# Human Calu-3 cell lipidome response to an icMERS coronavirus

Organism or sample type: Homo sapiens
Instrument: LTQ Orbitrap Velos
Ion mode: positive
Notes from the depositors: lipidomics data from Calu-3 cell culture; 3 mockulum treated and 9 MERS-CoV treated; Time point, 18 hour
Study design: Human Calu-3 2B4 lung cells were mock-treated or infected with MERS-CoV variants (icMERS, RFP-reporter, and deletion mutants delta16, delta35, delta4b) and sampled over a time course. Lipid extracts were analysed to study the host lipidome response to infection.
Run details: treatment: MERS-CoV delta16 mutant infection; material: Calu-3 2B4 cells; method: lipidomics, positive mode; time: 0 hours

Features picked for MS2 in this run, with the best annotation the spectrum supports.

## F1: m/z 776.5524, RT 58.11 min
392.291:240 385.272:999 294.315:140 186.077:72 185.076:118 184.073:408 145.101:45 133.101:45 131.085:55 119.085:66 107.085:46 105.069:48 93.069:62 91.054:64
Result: Ion formula C45H79NO7P+; adduct and structure open. Class: Glycerophospholipids.
Annotated peaks: 91.054: C7H7+ | 93.069: C7H9+ | 105.069: C8H9+ | 107.085: C8H11+ | 119.085: C9H11+ | 131.085: C10H11+ | 133.101: C10H13+ | 145.101: C11H13+ | 184.073: C5H15NO4P+ | 294.315: C20H40N+ | 385.272: C25H37O3+ | 392.291: C20H43NO4P+

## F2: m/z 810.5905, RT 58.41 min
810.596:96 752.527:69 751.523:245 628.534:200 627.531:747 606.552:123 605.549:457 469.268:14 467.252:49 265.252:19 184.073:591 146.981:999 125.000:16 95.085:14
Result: Tentative: PC 36:1 (C44H86NO8P, [M+Na]+). (phosphatidylcholine).
Annotated peaks: 146.981: C2H5NaO4P+ | 469.268: C23H43NaO6P+ | 605.549: C39H73O4+ | 751.523: C41H77NaO8P+ (loss of C3H9N) | 810.596: precursor

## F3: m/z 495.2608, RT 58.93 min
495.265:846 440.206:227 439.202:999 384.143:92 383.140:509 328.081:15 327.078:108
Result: Ion formula C30H40O4P+; adduct and structure open. Class: Organic phosphoric acids and derivatives. Possibly formed in the source.
Annotated peaks: 327.078: C18H16O4P+ | 383.140: C22H24O4P+ | 439.202: C26H32O4P+ (loss of C4H8) | 495.265: precursor

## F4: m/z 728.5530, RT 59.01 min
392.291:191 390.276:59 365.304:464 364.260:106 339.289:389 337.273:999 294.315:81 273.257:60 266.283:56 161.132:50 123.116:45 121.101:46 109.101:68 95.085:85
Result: Ion C41H79NO7P+, likely [M+H]+ of C41H78NO7P; structure open. Class: Glycerophospholipids.
Annotated peaks: 95.085: C7H11+ | 109.101: C8H13+ | 121.101: C9H13+ | 123.116: C9H15+ | 161.132: C12H17+ | 266.283: C18H36N+ | 273.257: C20H33+ | 294.315: C20H40N+ | 337.273: C21H37O3+ | 339.289: C21H39O3+ | 364.260: C18H39NO4P+ | 365.304: C23H41O3+ | 392.291: C20H43NO4P+

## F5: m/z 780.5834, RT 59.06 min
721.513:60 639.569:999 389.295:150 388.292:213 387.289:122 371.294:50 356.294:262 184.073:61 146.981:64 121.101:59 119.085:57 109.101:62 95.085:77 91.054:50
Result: Ion formula C45H83NO7P+; adduct and structure open. Class: Glycerophospholipids.
Annotated peaks: 91.054: C7H7+ | 95.085: C7H11+ | 109.101: C8H13+ | 119.085: C9H11+ | 121.101: C9H13+ | 184.073: C5H15NO4P+ | 356.294: C24H38NO+ | 371.294: C25H39O2+ | 387.289: C25H39O3+ | 639.569: C43H75O3+ | 721.513: C42H74O7P+ (loss of C3H9N)

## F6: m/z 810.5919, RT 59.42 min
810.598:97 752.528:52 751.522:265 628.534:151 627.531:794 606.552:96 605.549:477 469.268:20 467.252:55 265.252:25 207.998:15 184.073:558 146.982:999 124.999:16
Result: C44H86NO8P, [M+Na]+: PC 36:1 or an isomer (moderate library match). Class: phosphatidylcholine.
Annotated peaks: 146.982: C2H5NaO4P+ | 469.268: C23H43NaO6P+ | 605.549: C39H73O4+ | 751.522: C41H77NaO8P+ (loss of C3H9N) | 810.598: precursor

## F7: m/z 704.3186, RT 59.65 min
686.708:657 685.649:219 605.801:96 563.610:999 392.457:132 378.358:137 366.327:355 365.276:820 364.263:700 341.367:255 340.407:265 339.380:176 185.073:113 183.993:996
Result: Not annotated.

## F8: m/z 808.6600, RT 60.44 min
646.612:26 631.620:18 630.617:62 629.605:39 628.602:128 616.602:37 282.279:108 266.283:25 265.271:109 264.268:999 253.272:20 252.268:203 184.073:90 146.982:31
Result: hexosylceramide; HexCer 18:1;O2/24:2; C48H89NO8; [M+H]+.
Annotated peaks: 252.268: C17H34N+ | 264.268: C18H34N+ | 282.279: C18H36NO+ | 628.602: C42H78NO2+ | 630.617: C42H80NO2+

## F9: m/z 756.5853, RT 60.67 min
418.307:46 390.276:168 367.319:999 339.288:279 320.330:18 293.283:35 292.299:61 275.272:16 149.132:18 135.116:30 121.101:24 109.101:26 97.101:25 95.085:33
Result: Ion formula C43H83NO7P+; adduct and structure open.
Annotated peaks: 292.299: C20H38N+ | 339.288: C21H39O3+ | 367.319: C23H43O3+ | 390.276: C20H41NO4P+ | 418.307: C22H45NO4P+

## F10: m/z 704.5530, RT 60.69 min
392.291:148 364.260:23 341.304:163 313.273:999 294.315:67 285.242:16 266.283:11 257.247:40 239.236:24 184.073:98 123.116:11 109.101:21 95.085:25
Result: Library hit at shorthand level: PE O-34:1 | C39H78NO7P | [M+H]+.
Annotated peaks: 95.085: C7H11+ | 109.101: C8H13+ | 123.116: C9H15+ | 184.073: C5H15NO4P+ | 239.236: C16H31O+ | 257.247: C16H33O2+ | 294.315: C20H40N+ | 313.273: C19H37O3+ | 341.304: C21H41O3+ | 392.291: C20H43NO4P+

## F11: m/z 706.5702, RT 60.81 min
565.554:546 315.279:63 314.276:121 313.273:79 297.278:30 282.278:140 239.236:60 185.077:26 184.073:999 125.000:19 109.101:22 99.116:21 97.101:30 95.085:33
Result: Ion formula C39H81NO7P+; adduct and structure open. Class: Glycerophospholipids.
Annotated peaks: 184.073: C5H15NO4P+ | 239.236: C16H31O+ | 282.278: C18H36NO+ | 313.273: C19H37O3+ | 565.554: C37H73O3+

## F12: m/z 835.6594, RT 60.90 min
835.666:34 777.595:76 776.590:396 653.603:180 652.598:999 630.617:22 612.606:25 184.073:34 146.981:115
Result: Ion C47H93N2NaO6P+, likely [M+Na]+ of C47H93N2O6P; structure open.
Annotated peaks: 146.981: C2H5NaO4P+ | 776.590: C44H84NNaO6P+ (loss of C3H9N) | 835.666: precursor

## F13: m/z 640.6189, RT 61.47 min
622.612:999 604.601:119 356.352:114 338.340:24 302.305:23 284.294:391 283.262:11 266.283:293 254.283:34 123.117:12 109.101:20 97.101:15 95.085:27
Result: C40H81NO4, seen as [M+H]+: Cer 40:0;O3. Belongs to ceramide.
Annotated peaks: 95.085: C7H11+ | 97.101: C7H13+ | 109.101: C8H13+ | 123.117: C9H15+ | 254.283: C17H36N+ | 266.283: C18H36N+ | 283.262: C18H35O2+ | 284.294: C18H38NO+ | 302.305: C18H40NO2+ | 338.340: C22H44NO+ | 356.352: C22H46NO2+ | 604.601: C40H78NO2+ (loss of 2 H2O) | 622.612: C40H80NO3+ (loss of H2O)

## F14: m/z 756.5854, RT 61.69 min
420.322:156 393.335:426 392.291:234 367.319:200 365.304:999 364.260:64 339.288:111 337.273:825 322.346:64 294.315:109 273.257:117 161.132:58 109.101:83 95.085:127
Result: Ion formula C43H83NO7P+; adduct and structure open. Class: Glycerophospholipids.
Annotated peaks: 95.085: C7H11+ | 109.101: C8H13+ | 161.132: C12H17+ | 273.257: C20H33+ | 294.315: C20H40N+ | 322.346: C22H44N+ | 337.273: C21H37O3+ | 339.288: C21H39O3+ | 364.260: C18H39NO4P+ | 365.304: C23H41O3+ | 367.319: C23H43O3+ | 392.291: C20H43NO4P+ | 393.335: C25H45O3+ | 420.322: C22H47NO4P+

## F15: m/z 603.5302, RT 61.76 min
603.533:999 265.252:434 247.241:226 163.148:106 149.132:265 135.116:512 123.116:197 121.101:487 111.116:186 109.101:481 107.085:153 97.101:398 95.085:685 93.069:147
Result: Ion C39H71O4+, likely [M+H-H2O]+ of C39H72O5; structure open. Class: Glycerolipids.
Annotated peaks: 93.069: C7H9+ | 95.085: C7H11+ | 97.101: C7H13+ | 107.085: C8H11+ | 109.101: C8H13+ | 111.116: C8H15+ | 121.101: C9H13+ | 123.116: C9H15+ | 135.116: C10H15+ | 149.132: C11H17+ | 163.148: C12H19+ | 247.241: C18H31+ | 265.252: C18H33O+ | 603.533: precursor

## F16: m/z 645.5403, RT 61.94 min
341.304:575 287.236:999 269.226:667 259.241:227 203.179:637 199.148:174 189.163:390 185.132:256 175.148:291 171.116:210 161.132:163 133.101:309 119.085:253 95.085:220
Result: Ion C41H73O5+, likely [M+H]+ of C41H72O5; structure open. Class: Glycerolipids.
Annotated peaks: 95.085: C7H11+ | 119.085: C9H11+ | 133.101: C10H13+ | 161.132: C12H17+ | 171.116: C13H15+ | 175.148: C13H19+ | 185.132: C14H17+ | 189.163: C14H21+ | 199.148: C15H19+ | 203.179: C15H23+ | 259.241: C19H31+ | 269.226: C20H29+ | 287.236: C20H31O+ | 341.304: C21H41O3+

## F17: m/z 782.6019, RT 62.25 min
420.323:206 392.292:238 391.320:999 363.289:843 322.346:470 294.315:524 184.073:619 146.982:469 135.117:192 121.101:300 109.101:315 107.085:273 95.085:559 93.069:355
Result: Ion formula C45H85NO7P+; adduct and structure open. Class: Glycerophospholipids.
Annotated peaks: 93.069: C7H9+ | 95.085: C7H11+ | 107.085: C8H11+ | 109.101: C8H13+ | 121.101: C9H13+ | 135.117: C10H15+ | 184.073: C5H15NO4P+ | 294.315: C20H40N+ | 322.346: C22H44N+ | 363.289: C23H39O3+ | 391.320: C25H43O3+ | 392.292: C20H43NO4P+ | 420.323: C22H47NO4P+

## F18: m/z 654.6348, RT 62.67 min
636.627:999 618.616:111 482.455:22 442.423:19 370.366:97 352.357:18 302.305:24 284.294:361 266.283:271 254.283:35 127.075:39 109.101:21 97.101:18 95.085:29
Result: Ion C41H84NO4+, likely [M+H]+ of C41H83NO4; structure open.
Annotated peaks: 266.283: C18H36N+ | 284.294: C18H38NO+ | 370.366: C23H48NO2+ | 618.616: C41H80NO2+ (loss of 2 H2O) | 636.627: C41H82NO3+ (loss of H2O)

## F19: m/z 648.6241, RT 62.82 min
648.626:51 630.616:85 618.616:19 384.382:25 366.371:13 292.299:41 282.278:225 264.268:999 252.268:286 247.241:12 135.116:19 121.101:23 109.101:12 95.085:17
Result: Lipid: Cer 18:1;O2/24:1 (C42H81NO3, [M+H]+).
Annotated peaks: 252.268: C17H34N+ | 264.268: C18H34N+ | 282.278: C18H36NO+ | 292.299: C20H38N+ | 630.616: C42H80NO2+ (loss of H2O) | 648.626: precursor

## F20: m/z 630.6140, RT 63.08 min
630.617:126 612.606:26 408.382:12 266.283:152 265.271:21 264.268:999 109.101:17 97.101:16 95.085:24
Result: Lipid: Cer 18:1;O2/24:1 (C42H81NO3, [M+H-H2O]+).
Annotated peaks: 264.268: C18H34N+ | 266.283: C18H36N+ | 630.617: precursor

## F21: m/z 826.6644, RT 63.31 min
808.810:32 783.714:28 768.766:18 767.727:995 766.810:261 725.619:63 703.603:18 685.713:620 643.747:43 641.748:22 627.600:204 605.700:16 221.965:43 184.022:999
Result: Not annotated.

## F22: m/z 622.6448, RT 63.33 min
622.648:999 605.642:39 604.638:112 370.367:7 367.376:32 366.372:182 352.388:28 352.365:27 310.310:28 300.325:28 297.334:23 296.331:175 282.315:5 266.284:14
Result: Ion formula C41H84NO2+; adduct and structure open.
Annotated peaks: 266.284: C18H36N+ | 296.331: C20H42N+ | 300.325: C19H42NO+ | 310.310: C20H40NO+ | 366.372: C24H48NO+ | 604.638: C41H82NO+ (loss of H2O) | 622.648: precursor

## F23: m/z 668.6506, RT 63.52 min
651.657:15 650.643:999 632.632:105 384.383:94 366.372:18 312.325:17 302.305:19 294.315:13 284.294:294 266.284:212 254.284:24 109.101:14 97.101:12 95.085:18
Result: Ion C42H86NO4+, likely [M+H]+ of C42H85NO4; structure open. Class: Sphingolipids.
Annotated peaks: 266.284: C18H36N+ | 284.294: C18H38NO+ | 384.383: C24H50NO2+ | 632.632: C42H82NO2+ (loss of 2 H2O) | 650.643: C42H84NO3+ (loss of H2O)

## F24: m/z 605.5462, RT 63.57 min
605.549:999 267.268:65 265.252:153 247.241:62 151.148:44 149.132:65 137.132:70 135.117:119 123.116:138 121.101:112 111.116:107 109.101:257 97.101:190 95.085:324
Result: Ion formula C39H73O4+; adduct and structure open. Class: Glycerolipids.
Annotated peaks: 95.085: C7H11+ | 97.101: C7H13+ | 109.101: C8H13+ | 111.116: C8H15+ | 121.101: C9H13+ | 123.116: C9H15+ | 135.117: C10H15+ | 137.132: C10H17+ | 149.132: C11H17+ | 151.148: C11H19+ | 247.241: C18H31+ | 265.252: C18H33O+ | 267.268: C18H35O+ | 605.549: precursor

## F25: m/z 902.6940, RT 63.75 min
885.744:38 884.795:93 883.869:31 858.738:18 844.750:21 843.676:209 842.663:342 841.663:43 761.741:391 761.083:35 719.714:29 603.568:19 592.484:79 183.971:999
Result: No confident match or formula.

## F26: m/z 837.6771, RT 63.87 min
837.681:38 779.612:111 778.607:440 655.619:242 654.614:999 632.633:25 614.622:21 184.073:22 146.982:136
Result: Ion C47H95N2NaO6P+, likely [M+Na]+ of C47H95N2O6P; structure open. Class: Sphingolipids.
Annotated peaks: 146.982: C2H5NaO4P+ | 778.607: C44H86NNaO6P+ (loss of C3H9N) | 837.681: precursor

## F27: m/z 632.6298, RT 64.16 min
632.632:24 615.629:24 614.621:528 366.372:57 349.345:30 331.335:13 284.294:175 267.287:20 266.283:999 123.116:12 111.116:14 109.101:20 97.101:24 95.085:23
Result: Level 3: related to Cer 42:1;O2, with -H2O (-18.0106 Da). (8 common, 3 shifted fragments) That gives C42H82NO2+. Most simply water lost: an anhydro form, or an in-source dehydration ion of the same compound, position undetermined. The scaffold is a hypothesis.
Annotated peaks: 95.085: C7H11+ | 97.101: C7H13+ | 109.101: C8H13+ | 111.116: C8H15+ | 123.116: C9H15+ | 266.283: C18H36N+ | 284.294: C18H38NO+ | 331.335: C24H43+ | 349.345: C24H45O+ | 366.372: C24H48NO+ | 614.621: C42H80NO+ (loss of H2O) | 632.632: precursor

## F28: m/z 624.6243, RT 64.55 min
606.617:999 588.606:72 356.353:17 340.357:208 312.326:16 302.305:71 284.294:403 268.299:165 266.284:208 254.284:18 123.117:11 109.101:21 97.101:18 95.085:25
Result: Lipid Cer 40:0;O2 (C40H81NO3, [M+H]+), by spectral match. Compound class: ceramide.
Annotated peaks: 95.085: C7H11+ | 97.101: C7H13+ | 109.101: C8H13+ | 123.117: C9H15+ | 254.284: C17H36N+ | 266.284: C18H36N+ | 268.299: C18H38N+ | 284.294: C18H38NO+ | 302.305: C18H40NO2+ | 340.357: C22H46NO+ | 588.606: C40H78NO+ (loss of 2 H2O) | 606.617: C40H80NO2+ (loss of H2O)

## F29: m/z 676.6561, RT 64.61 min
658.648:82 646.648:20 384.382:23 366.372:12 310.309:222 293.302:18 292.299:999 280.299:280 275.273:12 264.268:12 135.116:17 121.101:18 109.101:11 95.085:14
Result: Ion C44H86NO3+, likely [M+H]+ of C44H85NO3; structure open. Class: Sphingolipids.
Annotated peaks: 280.299: C19H38N+ | 292.299: C20H38N+ | 310.309: C20H40NO+ | 658.648: C44H84NO2+ (loss of H2O)

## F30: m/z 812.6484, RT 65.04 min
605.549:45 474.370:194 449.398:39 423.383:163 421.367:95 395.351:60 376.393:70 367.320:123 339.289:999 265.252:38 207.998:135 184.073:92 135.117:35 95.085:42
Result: Ion C47H91NO7P+, likely [M+H]+ of C47H90NO7P; structure open. Class: Glycerophospholipids.
Annotated peaks: 95.085: C7H11+ | 184.073: C5H15NO4P+ | 339.289: C21H39O3+ | 367.320: C23H43O3+ | 376.393: C26H50N+ | 395.351: C25H47O3+ | 421.367: C27H49O3+ | 423.383: C27H51O3+ | 474.370: C26H53NO4P+ | 605.549: C39H73O4+

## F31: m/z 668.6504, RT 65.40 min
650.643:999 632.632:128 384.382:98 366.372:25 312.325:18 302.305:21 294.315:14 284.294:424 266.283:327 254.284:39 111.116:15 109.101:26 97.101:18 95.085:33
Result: Ion C42H86NO4+, likely [M+H]+ of C42H85NO4; structure open. Class: Sphingolipids.
Annotated peaks: 266.283: C18H36N+ | 284.294: C18H38NO+ | 384.382: C24H50NO2+ | 632.632: C42H82NO2+ (loss of 2 H2O) | 650.643: C42H84NO3+ (loss of H2O)

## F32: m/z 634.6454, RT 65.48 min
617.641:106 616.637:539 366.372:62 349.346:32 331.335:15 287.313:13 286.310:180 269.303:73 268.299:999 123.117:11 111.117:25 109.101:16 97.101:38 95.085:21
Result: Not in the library, but it fragments like Cer 42:1;O2 offset by -15.9949 = -O. 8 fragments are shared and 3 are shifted. Ion C42H84NO2+, neutral C42H83NO2. Reads as one oxygen fewer (a deoxy form). The scaffold is a hypothesis.
Annotated peaks: 95.085: C7H11+ | 97.101: C7H13+ | 109.101: C8H13+ | 111.117: C8H15+ | 123.117: C9H15+ | 268.299: C18H38N+ | 286.310: C18H40NO+ | 331.335: C24H43+ | 349.346: C24H45O+ | 366.372: C24H48NO+ | 616.637: C42H82NO+ (loss of H2O)

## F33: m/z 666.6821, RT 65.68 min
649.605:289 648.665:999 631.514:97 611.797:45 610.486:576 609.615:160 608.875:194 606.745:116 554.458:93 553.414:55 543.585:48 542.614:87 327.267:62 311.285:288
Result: Unknown.
